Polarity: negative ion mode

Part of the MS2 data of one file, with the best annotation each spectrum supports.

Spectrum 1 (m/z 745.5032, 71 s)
LARGE:
255.2323 [C16H31O2-], 279.2323 [C18H31O2-], 745.5046 [precursor]
SMALL:
78.9576 [O3P-], 152.9955 [C3H6O5P-], 171.0048 [C3H8O6P-]
-> Lipid: PG 16:0_18:2 (C40H75O10P, [M-H]-).

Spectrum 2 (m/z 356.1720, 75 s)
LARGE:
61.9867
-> The ion is C17H26NO7-.

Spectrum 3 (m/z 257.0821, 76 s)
LARGE:
119.0490 [C8H7O-], 137.0238 [C7H5O3-], 151.0380 [C8H7O3-]
SMALL:
83.0125 [C4H3O2-], 93.0334 [C6H5O-], 107.0489 [C7H7O-], 109.0276, 125.0230 [C6H5O3-], 257.0825 [precursor]
-> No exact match. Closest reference: Naringenin chalcone, O=C(C=Cc1ccc(O)cc1)c1c(O)cc(O)cc1O ([M-H]- 271.0612), shifted by -13.9793 (+H2 -O). Likely C15H14O4, observed as [M-H]-. The link is tentative.

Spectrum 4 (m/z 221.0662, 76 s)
LARGE:
59.0123 [C2H3O2-]
SMALL:
73.0279 [C3H5O2-], 161.0439 [C6H9O5-]
-> C8H13O7-; most likely C8H14O7 as [M-H]-. No structure assigned.
Chance of each structure for C8H14O7 [M-H]-: CC(=O)OC(C(=O)CO)C(O)C(O)CO (in silico) (0.11) | [(3S,4R,5R)-3,4,5,6-tetrahydroxy-2-oxohexyl] acetate, CC(=O)OCC(=O)C(O)C(O)C(O)CO (0.03) | not listed (0.86)

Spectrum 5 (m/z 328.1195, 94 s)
LARGE:
133.0523, 161.0231 [C9H5O3-], 310.1077 [C18H16NO4-]
SMALL:
134.0360, 135.0439 [C8H7O2-], 148.0518, 149.0599 [C9H9O2-], 160.0163, 175.0388 [C10H7O3-], 252.0790, 295.0866, 328.1190 [precursor]
-> Putatively N-trans-Feruloyloctopamine (C18H19NO5, [M-H]-): COc1cc(C=CC(=O)NCC(O)c2ccc(O)cc2)ccc1O
